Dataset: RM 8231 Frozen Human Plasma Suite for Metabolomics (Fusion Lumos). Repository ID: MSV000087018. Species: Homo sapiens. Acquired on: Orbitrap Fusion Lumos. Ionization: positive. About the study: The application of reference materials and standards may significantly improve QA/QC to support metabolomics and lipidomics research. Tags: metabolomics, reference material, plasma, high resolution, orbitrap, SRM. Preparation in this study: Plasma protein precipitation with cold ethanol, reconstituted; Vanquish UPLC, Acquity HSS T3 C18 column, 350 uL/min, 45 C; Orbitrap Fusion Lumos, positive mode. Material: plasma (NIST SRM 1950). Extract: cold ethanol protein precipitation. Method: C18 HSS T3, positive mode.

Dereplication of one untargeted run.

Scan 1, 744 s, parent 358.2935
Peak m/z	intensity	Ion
85.028	100.00	C4H5O2+
358.293	18.76	precursor
60.080	11.16	C3H10N+
344.975	7.71
299.220	7.57	C17H31O4+ loss of C3H9N
57.069	5.11	C4H9+
81.069	4.21	C6H9+
Best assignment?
CAR 13:0, C20H39NO4, [M+H]+; acylcarnitine by its class-specific fragments.

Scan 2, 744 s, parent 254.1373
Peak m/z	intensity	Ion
191.105	100.00	C12H15O2+ loss of CH5NO2
55.054	97.64	C4H7+ loss of C9H13NO4
194.018	87.68
208.111	79.42
145.100	79.29	C11H13+ loss of C2H7NO4
69.069	73.39	C5H9+ loss of C8H11NO4
163.074	70.51	C10H11O2+ loss of C3H9NO2
117.056	54.42
91.053	54.13	C7H7+ loss of C6H13NO4
57.069	48.56	C4H9+ loss of C9H11NO4
83.085	48.56	C6H11+ loss of C7H9NO4
219.101	47.48	C13H15O3+ loss of H2O + NH3
240.023	35.55
95.085	35.06	C7H11+ loss of C6H9NO4
107.048	31.57	C7H7O+ loss of C6H13NO3
81.069	31.41	C6H9+ loss of C7H11NO4
67.054	29.95	C5H7+ loss of C8H13NO4
79.054	29.33	C6H7+ loss of C7H13NO4
105.069	28.06	C8H9+ loss of C5H11NO4
117.069	26.95	C9H9+ loss of C4H11NO4
103.053	22.72	C8H7+ loss of C5H13NO4
71.085	20.00	C5H11+ loss of C8H9NO4
What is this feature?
Composition C13H20NO4+; not identified further. (p = 1.00)

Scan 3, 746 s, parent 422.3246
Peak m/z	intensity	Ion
85.028	100.00	C4H5O2+
422.322	28.93	precursor
95.085	20.09	C7H11+
60.080	19.06	C3H10N+
109.100	14.93	C8H13+
363.253	13.94
81.069	13.21	C6H9+
111.041	10.75
67.054	10.68	C5H7+
86.096	10.41	C5H12N+
367.189	8.86
376.825	8.37
264.209	8.35
180.800	8.01
135.117	7.20	C10H15+
Best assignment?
Composition C25H44NO4+; not identified further. Class: Fatty Acyls. (p = 1.00)

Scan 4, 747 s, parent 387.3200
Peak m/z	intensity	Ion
115.086	100.00	C5H11N2O+
91.056	94.62
73.046	84.00
285.008	80.28
355.068	64.21
55.054	48.93	C4H7+
97.100	39.31	C7H13+
125.095	38.52	C8H13O+
229.103	37.14
83.085	33.86	C6H11+
70.064	31.19	C4H8N+
81.069	24.47	C6H9+
107.085	24.00	C8H11+
69.069	23.14	C5H9+
85.028	22.79	C4H5O2+
67.054	21.53	C5H7+
95.084	21.53	C7H11+
189.111	18.71	C9H17O4+ loss of C12H26N2
93.069	17.02	C7H9+
287.144	16.45
79.053	15.45	C6H7+
358.154	15.34
Which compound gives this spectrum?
Composition C21H43N2O4+; not identified further. Another ion of the same compound would help confirm this. (p = 0.97)

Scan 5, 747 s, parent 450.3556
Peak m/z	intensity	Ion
85.027	100.00	C4H5O2+
450.353	58.01	precursor
95.084	25.34	C7H11+
60.080	24.29	C3H10N+
393.184	21.52
81.069	20.52	C6H9+
433.179	19.65
389.189	16.30
67.053	12.17	C5H7+
275.160	9.19
109.100	8.50	C8H13+
69.069	8.42	C5H9+
227.126	7.92	C12H19O4+
189.110	6.96	C9H17O4+
391.281	6.30	C24H39O4+ loss of C3H9N
83.085	5.54	C6H11+
144.101	5.30	C7H14NO2+
405.188	5.26
121.100	5.19	C9H13+
97.100	4.84	C7H13+
257.097	4.55
245.136	4.52
Which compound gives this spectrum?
Fragments are those of a acylcarnitine. Mass fits CAR 20:3, C27H47NO4, as [M+H]+.

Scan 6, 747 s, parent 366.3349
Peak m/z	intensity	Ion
309.277	100.00	C20H37O2+ loss of C3H7N
69.069	10.16	C5H9+
83.085	8.24	C6H11+
85.028	8.16	C4H5O2+
55.054	7.23	C4H7+
81.069	4.62	C6H9+
95.085	4.44	C7H11+
97.100	4.27	C7H13+
What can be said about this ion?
Composition C23H44NO2+; not identified further. (p = 1.00)

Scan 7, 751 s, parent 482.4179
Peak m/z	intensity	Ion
85.028	100.00	C4H5O2+
104.106	38.48	C5H14NO+
184.072	29.83	C9H12O4+•
482.417	20.78	precursor
86.096	20.12	C5H12N+
103.038	15.54	C4H7O3+
175.111	12.55	C12H15O+
60.080	8.14	C3H10N+
109.101	5.93	C8H13+
147.043	5.44	C9H7O2+
240.100	5.42
106.930	5.28
474.167	4.87
What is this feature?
Level 4: C29H56NO4+.

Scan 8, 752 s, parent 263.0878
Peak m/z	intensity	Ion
263.087	100.00	precursor
81.069	38.23	C6H9+ loss of C6H7NaO5
93.069	32.42	C7H9+ loss of C5H7NaO5
107.085	29.17	C8H11+ loss of C4H5NaO5
95.085	27.03	C7H11+ loss of C5H5NaO5
149.131	26.73
121.100	25.05	C9H13+ loss of C3H3NaO5
105.069	19.46	C8H9+ loss of C4H7NaO5
55.054	18.68	C4H7+
109.100	18.18	C8H13+ loss of C4H3NaO5
119.085	17.93	C9H11+ loss of C3H5NaO5
147.116	16.82
133.100	16.52	C10H13+ loss of C2H3NaO5
67.054	16.31	C5H7+ loss of C7H9NaO5
109.064	13.28	C7H9O+ loss of C5H7NaO4
69.069	12.94	C5H9+ loss of C7H7NaO5
91.054	12.94	C7H7+ loss of C5H9NaO5
135.116	12.92	C10H15+ loss of C2HNaO5
145.100	12.83	C11H13+ loss of CH3NaO5
161.095	12.82	C11H13O+ loss of CH3NaO4
79.053	10.47	C6H7+ loss of C6H9NaO5
123.080	10.21	C8H11O+ loss of C4H5NaO4
What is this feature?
Likely formula C12H16O5 ([M+Na]+, ion C12H16NaO5+). (p = 0.96).
Chance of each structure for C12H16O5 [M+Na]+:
- CMPF, CCCc1oc(CCC(=O)O)c(C(=O)O)c1C (0.28)
- 2-carboxyethyl-5-furanpentanoic acid, O=C(O)CCCCc1ccc(CCC(=O)O)o1 (0.08)
- CCCC1CC2=C(C(O)O1)C(O)C1OC1C2=O (0.05)
- not listed (0.59)
